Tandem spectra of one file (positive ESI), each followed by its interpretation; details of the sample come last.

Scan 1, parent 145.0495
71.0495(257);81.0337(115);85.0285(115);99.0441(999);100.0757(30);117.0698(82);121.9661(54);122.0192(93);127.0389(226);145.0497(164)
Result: Ion formula C6H9O4+; adduct and structure open. Eluted at 6.2 min.
Fragment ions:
  m/z 71.0495 C4H7O+ loss of C2H2O3
  m/z 81.0337 C5H5O+ loss of CH2O2 + H2O
  m/z 85.0285 C4H5O2+ loss of C2H4O2
  m/z 99.0441 C5H7O2+ loss of CH2O2
  m/z 127.0389 C6H7O3+ loss of H2O
  m/z 145.0497 C6H9O4+ precursor

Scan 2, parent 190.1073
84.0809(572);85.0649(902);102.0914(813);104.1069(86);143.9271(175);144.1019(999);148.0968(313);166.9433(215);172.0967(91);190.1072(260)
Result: Ion formula C8H16NO4+; adduct and structure open. Eluted at 6.2 min.
Fragment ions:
  m/z 84.0809 C5H10N+
  m/z 85.0649 C5H9O+
  m/z 102.0914 C5H12NO+ loss of C3H4O3
  m/z 104.1069 C5H14NO+ loss of C3H2O3
  m/z 144.1019 C7H14NO2+ loss of CH2O2
  m/z 148.0968 C6H14NO3+ loss of C2H2O
  m/z 172.0967 C8H14NO3+ loss of H2O
  m/z 190.1072 C8H16NO4+ precursor

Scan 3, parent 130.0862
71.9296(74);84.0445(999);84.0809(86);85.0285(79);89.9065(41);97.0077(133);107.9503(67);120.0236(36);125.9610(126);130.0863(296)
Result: Ion formula C6H12NO2+; adduct and structure open. Eluted at 6.2 min.
Fragment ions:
  m/z 84.0445 C4H6NO+ loss of C2H6O
  m/z 84.0809 C5H10N+ loss of CH2O2
  m/z 85.0285 C4H5O2+ loss of C2H7N
  m/z 130.0863 C6H12NO2+ precursor

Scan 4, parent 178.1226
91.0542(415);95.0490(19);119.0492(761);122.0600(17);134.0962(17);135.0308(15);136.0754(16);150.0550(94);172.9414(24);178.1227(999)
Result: Ion formula C11H16NO+; adduct and structure open. Eluted at 6.2 min.
Fragment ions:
  m/z 91.0542 C7H7+ loss of C4H9NO
  m/z 119.0492 C8H7O+ loss of C3H9N
  m/z 178.1227 C11H16NO+ precursor
Candidates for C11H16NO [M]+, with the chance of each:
  [(E)-2-(4-hydroxyphenyl)ethenyl]-trimethylazanium, C[N+](C)(C)C=Cc1ccc(O)cc1, p=0.12
  trimethyl(phenacyl)azanium, C[N+](C)(C)CC(=O)c1ccccc1, p=0.10
  trimethyl-(4-methylbenzoyl)azanium, Cc1ccc(C(=O)[N+](C)(C)C)cc1, p=0.06
  (2-formylphenyl)methyl-trimethylazanium, C[N+](C)(C)Cc1ccccc1C=O, p=0.05
  not listed, p=0.67

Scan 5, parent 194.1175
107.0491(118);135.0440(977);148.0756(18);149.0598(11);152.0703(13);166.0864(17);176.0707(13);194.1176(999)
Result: Ion formula C11H16NO2+; adduct and structure open. Eluted at 6.2 min.
Fragment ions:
  m/z 107.0491 C7H7O+ loss of C4H9NO
  m/z 135.0440 C8H7O2+ loss of C3H9N
  m/z 194.1176 C11H16NO2+ precursor

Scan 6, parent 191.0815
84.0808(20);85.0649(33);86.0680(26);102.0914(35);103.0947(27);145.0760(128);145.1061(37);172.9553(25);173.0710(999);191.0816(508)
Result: Ion C10H11N2O2+, likely [M+H]+ of C10H10N2O2; structure open. Eluted at 6.3 min.
Fragment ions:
  m/z 145.0760 C9H9N2+ loss of CH2O2
  m/z 173.0710 C10H9N2O+ loss of H2O
  m/z 191.0816 C10H11N2O2+ precursor
Candidates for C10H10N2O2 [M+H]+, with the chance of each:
  Procodazole, O=C(O)CCc1nc2ccccc2[nH]1, p=0.27
  not listed, p=0.73

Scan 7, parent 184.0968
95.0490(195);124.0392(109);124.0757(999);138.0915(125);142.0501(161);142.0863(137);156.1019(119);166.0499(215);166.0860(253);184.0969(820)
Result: Ion formula C9H14NO3+; adduct and structure open. Eluted at 6.3 min.
Fragment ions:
  m/z 95.0490 C6H7O+ loss of C3H7NO2
  m/z 124.0392 C6H6NO2+ loss of C3H8O
  m/z 124.0757 C7H10NO+ loss of C2H4O2
  m/z 138.0915 C8H12NO+ loss of CH2O2
  m/z 142.0501 C6H8NO3+ loss of C3H6
  m/z 142.0863 C7H12NO2+ loss of C2H2O
  m/z 156.1019 C8H14NO2+ loss of CO
  m/z 166.0860 C9H12NO2+ loss of H2O
  m/z 184.0969 C9H14NO3+ precursor

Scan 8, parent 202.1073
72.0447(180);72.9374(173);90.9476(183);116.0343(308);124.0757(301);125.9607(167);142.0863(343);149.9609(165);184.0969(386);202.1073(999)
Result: Ion formula C9H16NO4+; adduct and structure open. Eluted at 6.3 min.
Fragment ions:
  m/z 72.0447 C3H6NO+
  m/z 116.0343 C4H6NO3+ loss of C5H10O
  m/z 124.0757 C7H10NO+ loss of C2H6O3
  m/z 142.0863 C7H12NO2+ loss of C2H4O2
  m/z 184.0969 C9H14NO3+ loss of H2O
  m/z 202.1073 C9H16NO4+ precursor

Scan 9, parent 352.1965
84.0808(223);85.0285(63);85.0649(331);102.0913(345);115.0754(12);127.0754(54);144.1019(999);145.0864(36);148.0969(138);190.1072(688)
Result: Ion formula probably C15H30NO8+. Eluted at 6.3 min.
Fragment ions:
  m/z 84.0808 C5H10N+
  m/z 85.0285 C4H5O2+
  m/z 85.0649 C5H9O+
  m/z 102.0913 C5H12NO+
  m/z 127.0754 C7H11O2+
  m/z 144.1019 C7H14NO2+
  m/z 148.0969 C6H14NO3+
  m/z 190.1072 C8H16NO4+

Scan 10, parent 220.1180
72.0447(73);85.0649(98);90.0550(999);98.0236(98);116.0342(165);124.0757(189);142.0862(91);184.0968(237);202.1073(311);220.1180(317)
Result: Neutral formula C9H17NO5 ([M+H]+); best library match pantothenic acid, SMILES CC(C)(CO)C(O)C(=O)NCCC(=O)O. (Organic oxygen compounds > Organooxygen compounds). Eluted at 6.3 min.
Fragment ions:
  m/z 72.0447 C3H6NO+
  m/z 85.0649 C5H9O+
  m/z 90.0550 C3H8NO2+
  m/z 98.0236 C4H4NO2+
  m/z 116.0342 C4H6NO3+ (*C(=O)NCCC(=O)O)
  m/z 124.0757 C7H10NO+ loss of C2H8O4
  m/z 142.0862 C7H12NO2+ loss of C2H6O3
  m/z 184.0968 C9H14NO3+ loss of 2 H2O
  m/z 202.1073 C9H16NO4+ loss of H2O
  m/z 220.1180 C9H18NO5+ precursor

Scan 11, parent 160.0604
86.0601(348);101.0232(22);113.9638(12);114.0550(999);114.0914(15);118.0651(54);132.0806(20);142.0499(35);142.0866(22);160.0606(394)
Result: Ion formula C6H10NO4+; adduct and structure open. Eluted at 6.3 min.
Fragment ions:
  m/z 86.0601 C4H8NO+ loss of C2H2O3
  m/z 114.0550 C5H8NO2+ loss of CH2O2
  m/z 160.0606 C6H10NO4+ precursor

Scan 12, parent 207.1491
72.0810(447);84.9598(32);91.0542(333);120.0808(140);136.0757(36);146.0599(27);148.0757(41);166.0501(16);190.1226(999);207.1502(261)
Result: Ion C12H19N2O+, likely [M+H]+ of C12H18N2O; structure open. Likely class: Benzene and substituted derivatives. Eluted at 6.3 min.
Fragment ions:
  m/z 72.0810 C4H10N+
  m/z 91.0542 C7H7+
  m/z 120.0808 C8H10N+ loss of C4H9NO
  m/z 148.0757 C9H10NO+ loss of C3H9N
  m/z 190.1226 C12H16NO+ loss of NH3
  m/z 207.1502 C12H19N2O+ precursor
Candidates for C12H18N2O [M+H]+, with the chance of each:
  N-(4-aminobutyl)-2-phenylacetamide, NCCCCNC(=O)Cc1ccccc1 (in silico), p=0.22
  not listed, p=0.78

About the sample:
Organism or sample type: Solanum lycopersicum
MS platform: Q Exactive
Extract: methanol-water (1:1)
Method: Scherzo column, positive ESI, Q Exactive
Time: 2 days post planting
Material: Seedling
Data set: Tomato Endophyte Positive Mode
Repository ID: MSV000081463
